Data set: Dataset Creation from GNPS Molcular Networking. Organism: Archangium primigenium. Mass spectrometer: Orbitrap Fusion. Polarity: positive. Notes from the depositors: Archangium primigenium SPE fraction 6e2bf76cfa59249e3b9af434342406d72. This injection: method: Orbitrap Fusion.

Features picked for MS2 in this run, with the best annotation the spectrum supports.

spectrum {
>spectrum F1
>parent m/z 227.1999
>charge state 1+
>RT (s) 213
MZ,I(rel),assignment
57.070,15.5,C4H9+
69.070,12.7,C5H9+
81.070,12.9,C6H9+
83.085,14.6,C6H11+
95.085,23.7,C7H11+
97.101,12.7,C7H13+
100.112,13.6,
109.101,21.1,C8H13+
175.148,16.8,C13H19+ loss of CH8O2
227.200,100.0,C14H27O2+ precursor
}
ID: Ion formula C14H27O2+; adduct and structure open. May be an in-source fragment.

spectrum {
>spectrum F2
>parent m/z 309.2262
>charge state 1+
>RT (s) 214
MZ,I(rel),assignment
57.070,21.2,C4H9+
59.049,100.0,C3H7O+
71.085,21.1,C5H11+
73.028,14.0,C3H5O2+
85.101,22.4,C6H13+
89.059,87.8,C4H9O2+
101.059,26.4,C5H9O2+
117.091,13.9,C6H13O2+
133.085,24.5,C6H13O3+
151.096,45.2,C6H15O4+
}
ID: Ion C15H33O6+, likely [M+H]+ of C15H32O6; structure open. Class: Organooxygen compounds.

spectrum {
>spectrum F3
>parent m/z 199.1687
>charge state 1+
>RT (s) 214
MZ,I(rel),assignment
57.070,33.9,C4H9+
69.070,77.3,C5H9+
111.116,73.8,C8H15+ loss of C4H8O2
128.950,24.0,
130.966,40.3,
148.977,64.7,
158.948,22.1,
171.972,23.9,
176.959,47.3,
199.169,100.0,C12H23O2+ precursor
}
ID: Ion formula C12H23O2+; adduct and structure open.
Structure candidates for C12H22O2 [M+H]+, most likely first: Citronellyl acetate, CC(=O)OCCC(C)CCC=C(C)C 24% | 5-Dodecanolide, CCCCCCCC1CCCC(=O)O1 4% | 5,5-dibutyloxolan-2-one, CCCCC1(CCCC)CCC(=O)O1 3% | not listed 69%

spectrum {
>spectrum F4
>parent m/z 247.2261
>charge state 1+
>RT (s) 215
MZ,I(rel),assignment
57.070,77.1,C4H9+
59.049,19.8,C3H7O+
71.085,72.6,C5H11+
85.101,64.4,C6H13+
89.059,100.0,
107.070,68.2,C4H11O3+
149.961,14.4,
219.090,25.8,
219.922,13.9,
224.927,27.2,
}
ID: Ion C14H31O3+, likely [M+H]+ of C14H30O3; structure open.
Structure candidates for C14H30O3 [M+H]+, most likely first: 2-(2-decoxyethoxy)ethanol, CCCCCCCCCCOCCOCCO 13% | not listed 87%

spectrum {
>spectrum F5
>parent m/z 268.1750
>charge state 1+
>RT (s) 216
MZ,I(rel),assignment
59.049,6.6,C3H7O+
73.028,100.0,C3H5O2+
89.059,33.0,C4H9O2+
95.085,5.8,C7H11+
98.984,14.2,
107.085,5.3,C8H11+
127.075,5.6,C7H11O2+
133.086,17.2,C6H13O3+
195.122,23.6,C8H19O5+ loss of C3H7NO
233.153,6.5,
}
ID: Ion C11H26NO6+, likely [M+NH4]+ of C11H22O6; structure open.

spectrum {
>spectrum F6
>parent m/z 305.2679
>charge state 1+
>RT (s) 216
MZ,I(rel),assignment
57.070,89.5,C4H9+
71.085,67.5,C5H11+
85.101,58.1,C6H13+
87.044,42.4,C4H7O2+
89.059,100.0,
111.116,41.5,C8H15+
199.169,37.6,
227.200,27.6,C14H27O2+ loss of C3H10O2
230.059,34.2,
253.880,71.1,
}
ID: Ion C17H37O4+, likely [M+H]+ of C17H36O4; structure open. Class: Organooxygen compounds.
Structure candidates for C17H36O4 [M+H]+, most likely first: 2-[2-(2-undecoxyethoxy)ethoxy]ethanol, CCCCCCCCCCCOCCOCCOCCO 16% | not listed 84%

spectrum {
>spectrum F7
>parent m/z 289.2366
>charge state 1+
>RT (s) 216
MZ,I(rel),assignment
57.070,100.0,C4H9+
71.085,78.7,C5H11+
85.101,55.5,C6H13+
87.044,85.6,C4H7O2+
89.059,33.3,
106.086,12.5,
107.070,24.3,C4H11O3+
144.065,15.9,
227.200,74.2,C14H27O2+ loss of C2H6O2
237.908,14.6,
}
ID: Ion C16H33O4+, likely [M+H]+ of C16H32O4; structure open. Class: Fatty Acyls.

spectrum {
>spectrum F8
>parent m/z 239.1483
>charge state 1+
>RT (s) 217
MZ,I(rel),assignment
57.070,9.6,C4H9+
59.049,21.4,C3H7O+
73.028,45.5,C3H5O2+
87.044,15.4,C4H7O2+
89.059,100.0,C4H9O2+
95.085,10.3,C7H11+
109.101,10.1,C8H13+
133.085,48.6,C6H13O3+
195.122,51.0,C8H19O5+ loss of C2H4O
221.153,11.6,
}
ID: Ion formula C10H23O6+; adduct and structure open. May be an in-source fragment.

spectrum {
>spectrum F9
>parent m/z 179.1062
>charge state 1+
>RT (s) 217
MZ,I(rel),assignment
45.033,26.5,C2H5O+
59.049,21.9,C3H7O+
73.028,100.0,C3H5O2+
89.059,19.7,
119.085,15.4,C9H11+ loss of C2H4O2
133.101,21.9,C10H13+ loss of CH2O2
151.018,23.8,
161.096,20.8,C11H13O+ loss of H2O
161.132,16.9,
179.106,40.8,C11H15O2+ precursor
}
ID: Ion formula C11H15O2+; adduct and structure open.

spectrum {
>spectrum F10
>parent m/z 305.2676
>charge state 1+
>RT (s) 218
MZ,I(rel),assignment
57.070,83.4,C4H9+
71.085,61.6,C5H11+
85.101,56.6,C6H13+
87.044,45.6,C4H7O2+
89.059,100.0,
111.116,35.2,C8H15+
151.096,27.3,C6H15O4+
199.169,36.5,
230.059,27.2,
253.880,52.7,
}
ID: Ion C17H37O4+, likely [M+H]+ of C17H36O4; structure open. Class: Organooxygen compounds.
Structure candidates for C17H36O4 [M+H]+, most likely first: 2-[2-(2-undecoxyethoxy)ethoxy]ethanol, CCCCCCCCCCCOCCOCCOCCO 16% | not listed 84%

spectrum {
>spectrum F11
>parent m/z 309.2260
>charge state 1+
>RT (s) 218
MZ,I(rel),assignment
57.070,19.1,C4H9+
59.049,100.0,C3H7O+
71.085,19.5,C5H11+
73.028,17.6,C3H5O2+
85.101,19.1,C6H13+
89.059,77.8,C4H9O2+
101.059,23.7,C5H9O2+
117.091,15.6,C6H13O2+
133.085,19.9,C6H13O3+
151.096,38.3,C6H15O4+
}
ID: Ion C15H33O6+, likely [M+H]+ of C15H32O6; structure open. Class: Organooxygen compounds.

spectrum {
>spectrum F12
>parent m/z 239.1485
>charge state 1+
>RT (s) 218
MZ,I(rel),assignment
57.070,10.1,C4H9+
59.049,22.0,C3H7O+
73.028,49.4,C3H5O2+
87.044,10.6,C4H7O2+
89.059,100.0,C4H9O2+
95.085,9.1,C7H11+
109.101,10.9,C8H13+
133.085,49.3,C6H13O3+
195.122,48.2,C8H19O5+ loss of C2H4O
221.153,10.5,
}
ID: Ion formula C10H23O6+; adduct and structure open. Class: Organooxygen compounds. May be an in-source fragment.

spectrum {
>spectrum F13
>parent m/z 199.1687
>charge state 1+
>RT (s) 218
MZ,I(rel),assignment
57.070,44.7,C4H9+
69.070,100.0,C5H9+
83.085,24.3,C6H11+
111.116,82.7,C8H15+ loss of C4H8O2
128.950,29.4,
130.966,48.9,
148.977,67.3,
171.972,32.1,
176.959,58.1,
199.169,88.5,C12H23O2+ precursor
}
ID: Ion formula C12H23O2+; adduct and structure open.
Structure candidates for C12H22O2 [M+H]+, most likely first: 5-Dodecanolide, CCCCCCCC1CCCC(=O)O1 5% | Citronellyl acetate, CC(=O)OCCC(C)CCC=C(C)C 4% | 5,9-dimethyldec-4-enoic acid, CC(=CCCC(=O)O)CCCC(C)C 4% | not listed 87%

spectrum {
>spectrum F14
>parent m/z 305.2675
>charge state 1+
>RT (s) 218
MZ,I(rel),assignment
57.070,92.6,C4H9+
71.085,64.8,C5H11+
85.101,56.8,C6H13+
87.044,50.4,C4H7O2+
89.059,100.0,
111.116,38.0,C8H15+
199.169,41.2,
227.200,26.3,C14H27O2+ loss of C3H10O2
230.059,26.2,
253.880,62.4,
}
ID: Ion C17H37O4+, likely [M+H]+ of C17H36O4; structure open. Class: Organooxygen compounds.
Structure candidates for C17H36O4 [M+H]+, most likely first: 2-[2-(2-undecoxyethoxy)ethoxy]ethanol, CCCCCCCCCCCOCCOCCOCCO 16% | not listed 84%

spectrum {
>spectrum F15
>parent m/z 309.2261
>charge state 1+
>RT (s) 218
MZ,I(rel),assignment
57.070,20.3,C4H9+
59.049,100.0,C3H7O+
71.085,20.5,C5H11+
73.028,14.8,C3H5O2+
85.101,23.5,C6H13+
89.059,78.4,C4H9O2+
101.059,20.0,C5H9O2+
117.091,15.7,C6H13O2+
133.085,22.5,C6H13O3+
151.096,46.1,C6H15O4+
}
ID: Ion C15H33O6+, likely [M+H]+ of C15H32O6; structure open. Class: Organooxygen compounds.

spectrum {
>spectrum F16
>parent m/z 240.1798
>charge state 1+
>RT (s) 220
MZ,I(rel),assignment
57.070,11.7,C4H9+
59.049,8.6,C3H7O+
71.049,9.6,C4H7O+
73.028,70.3,C3H5O2+
81.070,10.7,C6H9+
89.059,100.0,C4H9O2+
99.044,9.5,C5H7O2+
109.101,10.4,C8H13+
133.086,46.9,
195.122,74.2,C8H19O5+ loss of C2H7N
}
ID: Ion C10H26NO5+, likely [M+NH4]+ of C10H22O5; structure open.

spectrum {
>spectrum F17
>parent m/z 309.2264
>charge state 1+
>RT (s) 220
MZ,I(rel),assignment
57.070,19.1,C4H9+
59.049,100.0,C3H7O+
71.085,18.8,C5H11+
73.028,15.6,C3H5O2+
85.101,20.7,C6H13+
89.059,71.7,C4H9O2+
101.059,21.0,C5H9O2+
117.091,15.9,C6H13O2+
133.085,17.9,C6H13O3+
151.096,38.1,C6H15O4+
}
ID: Ion C15H33O6+, likely [M+H]+ of C15H32O6; structure open. Class: Organooxygen compounds.

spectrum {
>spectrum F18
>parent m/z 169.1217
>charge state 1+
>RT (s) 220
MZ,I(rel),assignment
81.070,29.1,C6H9+ loss of C4H8O2
107.085,23.9,C8H11+ loss of C2H6O2
109.064,32.1,C7H9O+ loss of C3H8O
109.101,30.8,C8H13+ loss of C2H4O2
114.971,30.4,
123.116,100.0,C9H15+ loss of CH2O2
128.950,61.6,
146.961,39.5,
151.111,23.8,C10H15O+ loss of H2O
169.122,45.8,C10H17O2+ precursor
}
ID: Ion C10H17O2+, likely [M+H]+ of C10H16O2; structure open.

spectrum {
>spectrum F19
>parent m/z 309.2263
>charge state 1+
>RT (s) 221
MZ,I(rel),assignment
57.070,20.3,C4H9+
59.049,100.0,C3H7O+
71.085,20.8,C5H11+
73.028,16.0,C3H5O2+
85.101,20.0,C6H13+
89.059,79.2,C4H9O2+
101.059,23.2,C5H9O2+
117.091,14.7,C6H13O2+
133.086,22.0,C6H13O3+
151.096,48.2,C6H15O4+
}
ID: Ion C15H33O6+, likely [M+H]+ of C15H32O6; structure open. Class: Organooxygen compounds.

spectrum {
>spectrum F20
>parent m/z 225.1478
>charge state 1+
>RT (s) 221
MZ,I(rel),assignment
57.070,16.5,C4H9+
59.049,24.0,C3H7O+
71.049,11.8,C4H7O+
73.028,13.7,C3H5O2+
73.065,100.0,C4H9O+
99.044,11.2,C5H7O2+
131.106,18.2,C7H15O2+ loss of C6H6O
137.096,13.6,C9H13O+ loss of C4H8O2
207.137,44.4,C13H19O2+ loss of H2O
225.148,11.4,C13H21O3+ precursor
}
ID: Ion formula C13H21O3+; adduct and structure open.
